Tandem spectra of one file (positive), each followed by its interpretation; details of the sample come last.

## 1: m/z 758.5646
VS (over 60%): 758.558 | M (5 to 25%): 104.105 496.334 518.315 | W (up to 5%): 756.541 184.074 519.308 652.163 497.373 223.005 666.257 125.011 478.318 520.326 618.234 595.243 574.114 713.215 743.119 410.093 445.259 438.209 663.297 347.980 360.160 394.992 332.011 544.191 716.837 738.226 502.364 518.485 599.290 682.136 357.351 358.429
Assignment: phosphatidylcholine; PC 34:2; C42H80NO8P; [M+H]+. Eluted at 15.3 min.
Peak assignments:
  357.351 C26H45+
  496.334 C24H51NO7P+
  497.373 C29H54O4P+
  502.364 C27H53NO5P+
  519.308 C26H48O8P+
  758.558 C42H81NO8P+ (precursor)

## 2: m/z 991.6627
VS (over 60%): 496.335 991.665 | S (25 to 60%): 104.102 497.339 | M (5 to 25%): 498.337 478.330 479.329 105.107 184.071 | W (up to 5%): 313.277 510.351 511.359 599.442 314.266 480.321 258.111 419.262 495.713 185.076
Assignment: Ion formula C48H101N2O14P2+; adduct and structure open. Class: Glycerophospholipids. (p = 0.98). Eluted at 15.3 min.
Peak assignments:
  184.071 C5H15NO4P+
  991.665 C48H101N2O14P2+ (precursor)

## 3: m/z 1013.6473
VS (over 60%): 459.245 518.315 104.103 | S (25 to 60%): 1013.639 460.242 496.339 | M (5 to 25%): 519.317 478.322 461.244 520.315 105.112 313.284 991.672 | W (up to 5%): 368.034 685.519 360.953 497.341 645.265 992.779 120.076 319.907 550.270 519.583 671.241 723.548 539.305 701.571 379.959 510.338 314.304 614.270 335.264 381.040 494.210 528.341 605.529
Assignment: Ion formula C48H100N2NaO14P2+; adduct and structure open. (p = 0.99). Eluted at 15.3 min.

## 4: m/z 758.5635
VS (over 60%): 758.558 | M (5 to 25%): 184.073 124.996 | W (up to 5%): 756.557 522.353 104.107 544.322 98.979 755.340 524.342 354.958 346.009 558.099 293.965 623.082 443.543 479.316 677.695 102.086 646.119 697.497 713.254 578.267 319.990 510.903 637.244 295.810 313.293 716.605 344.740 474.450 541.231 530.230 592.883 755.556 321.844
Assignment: Lipid: PC 34:2 (C42H80NO8P, [M+H]+). Eluted at 15.8 min.
Peak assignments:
  104.107 C5H14NO+
  184.073 C5H15NO4P+
  474.450 C28H60NO4+
  479.316 C24H48O7P+
  522.353 C26H53NO7P+
  758.558 C42H81NO8P+ (precursor)

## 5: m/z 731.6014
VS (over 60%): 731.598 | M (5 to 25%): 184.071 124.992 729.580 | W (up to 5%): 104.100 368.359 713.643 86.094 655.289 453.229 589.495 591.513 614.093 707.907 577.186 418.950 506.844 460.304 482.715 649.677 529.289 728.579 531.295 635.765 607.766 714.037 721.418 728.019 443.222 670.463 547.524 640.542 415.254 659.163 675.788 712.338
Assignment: sphingomyelin; SM 36:1;O2; C41H83N2O6P; [M+H]+. Eluted at 16.6 min.
Peak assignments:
  86.094 C5H12N+
  589.495 C34H70O5P+
  591.513 C34H72O5P+
  640.542 C38H75NO4P+ (C3H9NO2 lost)
  731.598 C41H84N2O6P+ (precursor)

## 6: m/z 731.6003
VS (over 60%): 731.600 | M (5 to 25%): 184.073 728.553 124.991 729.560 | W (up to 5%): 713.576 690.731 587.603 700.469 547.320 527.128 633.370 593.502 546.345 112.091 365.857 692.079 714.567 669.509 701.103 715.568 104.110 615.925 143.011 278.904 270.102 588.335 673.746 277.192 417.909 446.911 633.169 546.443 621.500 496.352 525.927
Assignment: Fragments are those of a sphingomyelin. Mass fits SM 36:1;O2, C41H83N2O6P, as [M+H]+. Eluted at 17.0 min.
Peak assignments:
  184.073 C5H15NO4P+
  593.502 C32H70N2O5P+
  715.568 C40H80N2O6P+ (CH4 lost)
  731.600 C41H84N2O6P+ (precursor)

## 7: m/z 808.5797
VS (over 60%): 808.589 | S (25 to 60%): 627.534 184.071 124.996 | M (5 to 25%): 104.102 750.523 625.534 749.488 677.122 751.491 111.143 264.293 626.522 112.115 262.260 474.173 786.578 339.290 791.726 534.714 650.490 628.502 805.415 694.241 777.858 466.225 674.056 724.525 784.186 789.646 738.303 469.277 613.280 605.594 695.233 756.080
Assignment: Fragments are those of a phosphatidylcholine. Mass fits PC 38:5, C46H82NO8P, as [M+H]+. Eluted at 17.6 min.
Peak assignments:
  339.290 C21H39O3+
  605.594 C44H77+
  627.534 C41H71O4+
  724.525 C41H75NO7P+ (C5H8O lost)
  808.589 C46H83NO8P+ (precursor)

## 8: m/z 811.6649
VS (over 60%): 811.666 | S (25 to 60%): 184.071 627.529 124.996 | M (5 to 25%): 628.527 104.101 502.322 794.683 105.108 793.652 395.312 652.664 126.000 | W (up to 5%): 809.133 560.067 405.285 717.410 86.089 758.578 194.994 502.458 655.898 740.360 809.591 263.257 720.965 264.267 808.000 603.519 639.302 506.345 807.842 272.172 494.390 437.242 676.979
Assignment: sphingomyelin; SM 42:3;O2; C47H91N2O6P; [M+H]+. Eluted at 18.2 min.
Peak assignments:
  184.071 C5H15NO4P+
  264.267 C18H34N+
  502.458 C33H60NO2+
  793.652 C47H90N2O5P+ (H2O lost)
  811.666 C47H92N2O6P+ (precursor)

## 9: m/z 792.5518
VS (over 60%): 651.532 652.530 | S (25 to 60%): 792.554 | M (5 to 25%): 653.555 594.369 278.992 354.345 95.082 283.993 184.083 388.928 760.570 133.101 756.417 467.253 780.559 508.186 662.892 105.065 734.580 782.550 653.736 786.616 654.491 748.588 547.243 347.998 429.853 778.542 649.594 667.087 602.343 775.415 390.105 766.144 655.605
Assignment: phosphatidylethanolamine; PE 40:6; C45H78NO8P; [M+H]+. Eluted at 18.3 min.
Peak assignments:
  133.101 C10H13+
  283.993 C10H7NO7P+
  467.253 C25H40O6P+
  651.532 C43H71O4+
  655.605 C44H79O3+
  778.542 C44H77NO8P+ (CH2 lost)
  792.554 C45H79NO8P+ (precursor)

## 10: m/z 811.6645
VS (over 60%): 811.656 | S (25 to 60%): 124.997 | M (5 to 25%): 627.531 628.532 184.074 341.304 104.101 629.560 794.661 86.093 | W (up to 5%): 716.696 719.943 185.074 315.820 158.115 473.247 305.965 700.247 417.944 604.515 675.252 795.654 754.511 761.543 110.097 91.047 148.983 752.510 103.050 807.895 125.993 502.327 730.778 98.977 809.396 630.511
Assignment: sphingomyelin; SM 42:3;O2; C47H91N2O6P; [M+H]+. Eluted at 18.7 min.
Peak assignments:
  103.050 C3H7N2O2+
  110.097 C7H12N+
  124.997 C4HN2O3+
  502.327 C26H49NO6P+
  716.696 C47H90NO3+ (H2NO3P lost)

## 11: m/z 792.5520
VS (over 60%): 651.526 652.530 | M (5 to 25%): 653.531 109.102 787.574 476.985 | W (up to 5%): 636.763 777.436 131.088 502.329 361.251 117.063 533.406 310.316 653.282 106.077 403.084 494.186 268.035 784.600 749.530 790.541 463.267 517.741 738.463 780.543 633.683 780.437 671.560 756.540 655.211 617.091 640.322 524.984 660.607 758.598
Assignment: phosphatidylethanolamine; PE 40:6; C45H78NO8P; [M+H]+. Sum composition; the individual chains are not resolved. Eluted at 19.0 min.
Peak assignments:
  109.102 C8H13+
  502.329 C26H49NO6P+

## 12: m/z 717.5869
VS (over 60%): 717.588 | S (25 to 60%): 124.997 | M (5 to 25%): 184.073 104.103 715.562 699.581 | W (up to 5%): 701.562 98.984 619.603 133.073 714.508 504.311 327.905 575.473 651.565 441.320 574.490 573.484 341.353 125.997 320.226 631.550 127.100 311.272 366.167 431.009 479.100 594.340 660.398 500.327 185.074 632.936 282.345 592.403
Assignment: [M+H]+ of SM 35:1;O2, C40H81N2O6P (rule-based lipid annotation). Eluted at 20.0 min.
Peak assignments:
  98.984 H4O4P+
  124.997 C4HN2O3+
  311.272 C23H35+
  341.353 C21H45N2O+
  575.473 C33H68O5P+
  631.550 C36H76N2O4P+ (C4H6O2 lost)
  699.581 C40H80N2O5P+ (H2O lost)
  701.562 C39H78N2O6P+ (CH4 lost)
  717.588 C40H82N2O6P+ (precursor)

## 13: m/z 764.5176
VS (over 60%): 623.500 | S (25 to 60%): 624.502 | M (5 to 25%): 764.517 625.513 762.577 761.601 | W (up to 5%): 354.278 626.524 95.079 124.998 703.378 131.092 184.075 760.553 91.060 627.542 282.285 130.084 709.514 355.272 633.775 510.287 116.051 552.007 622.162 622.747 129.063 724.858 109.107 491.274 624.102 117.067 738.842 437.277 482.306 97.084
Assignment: phosphatidylethanolamine; PE 38:6; C43H74NO8P; [M+H]+. Eluted at 20.8 min.
Peak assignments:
  623.500 C41H67O4+
  764.517 C43H75NO8P+ (precursor)

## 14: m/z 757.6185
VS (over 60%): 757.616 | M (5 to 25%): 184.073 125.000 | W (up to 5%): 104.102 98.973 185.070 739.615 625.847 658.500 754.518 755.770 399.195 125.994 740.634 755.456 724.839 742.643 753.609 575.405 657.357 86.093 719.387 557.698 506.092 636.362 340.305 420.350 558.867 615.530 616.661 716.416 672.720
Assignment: [M+H]+ of SM 38:2;O2, C43H85N2O6P (rule-based lipid annotation). Eluted at 21.2 min.
Peak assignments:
  125.000 C2H6O4P+
  125.994 CH5NO4P+
  739.615 C43H84N2O5P+ (H2O lost)
  757.616 C43H86N2O6P+ (precursor)

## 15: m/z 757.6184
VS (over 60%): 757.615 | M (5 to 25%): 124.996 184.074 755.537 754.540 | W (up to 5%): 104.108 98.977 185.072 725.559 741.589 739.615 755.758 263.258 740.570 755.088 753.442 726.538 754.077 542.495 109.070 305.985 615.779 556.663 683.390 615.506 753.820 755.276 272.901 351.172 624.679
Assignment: Lipid: SM 38:2;O2 (C43H85N2O6P, [M+H]+). Only the total of carbons and double bonds is known. Eluted at 21.7 min.
Peak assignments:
  104.108 C5H14NO+
  739.615 C43H84N2O5P+ (H2O lost)
  741.589 C42H82N2O6P+ (CH4 lost)
  757.615 C43H86N2O6P+ (precursor)

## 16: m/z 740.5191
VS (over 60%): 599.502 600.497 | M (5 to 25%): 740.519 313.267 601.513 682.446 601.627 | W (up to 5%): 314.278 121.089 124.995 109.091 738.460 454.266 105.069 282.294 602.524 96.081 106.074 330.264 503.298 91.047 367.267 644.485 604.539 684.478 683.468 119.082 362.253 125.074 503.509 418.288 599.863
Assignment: PE 36:4, C41H74NO8P, [M+H]+; phosphatidylethanolamine by its class-specific fragments. Eluted at 22.5 min.
Peak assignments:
  599.502 C39H67O4+
  600.497 C38H66NO4+
  682.446 C37H65NO8P+ (C4H10 lost)
  740.519 C41H75NO8P+ (precursor)

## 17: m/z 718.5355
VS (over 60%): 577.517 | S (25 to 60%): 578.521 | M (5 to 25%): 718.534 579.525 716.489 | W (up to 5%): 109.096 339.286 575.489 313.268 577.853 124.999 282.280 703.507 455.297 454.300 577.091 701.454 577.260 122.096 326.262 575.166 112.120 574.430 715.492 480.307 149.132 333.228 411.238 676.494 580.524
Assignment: PE 34:1, C39H76NO8P, [M+H]+; phosphatidylethanolamine by its class-specific fragments. Eluted at 23.0 min.
Peak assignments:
  577.517 C37H69O4+
  718.534 C39H77NO8P+ (precursor)

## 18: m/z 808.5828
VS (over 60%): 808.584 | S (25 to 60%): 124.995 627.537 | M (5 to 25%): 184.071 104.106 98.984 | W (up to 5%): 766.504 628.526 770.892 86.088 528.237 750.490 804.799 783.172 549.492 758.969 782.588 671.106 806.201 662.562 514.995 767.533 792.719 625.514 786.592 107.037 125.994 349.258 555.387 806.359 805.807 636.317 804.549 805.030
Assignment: phosphatidylcholine; PC 38:5; C46H82NO8P; [M+H]+. Sum composition; the individual chains are not resolved. Eluted at 23.0 min.
Peak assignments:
  98.984 H4O4P+
  104.106 C5H14NO+
  125.994 CH5NO4P+
  627.537 C41H71O4+
  628.526 C40H70NO4+
  662.562 C41H77NO3P+
  808.584 C46H83NO8P+ (precursor)

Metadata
Source: Homo sapiens
MS platform: micrOTOF-Q II
Clinical group: COVID-19 (SARS-CoV-2), hospitalized
Method: reverse phase C18, ESI positive, micrOTOF-Q II
Material: blood
Extract: acetonitrile-methanol (1:1)
Project: Randomized clinical trial for the treatment of moderate to severe cases of the disease caused by the new coronavirus-2019 with chloroquine and placebo versus chloroquine and colchicine
Keywords: SARS-CoV-2, Covid-19, chloroquine, colchicine, CoronaMassKB
MassIVE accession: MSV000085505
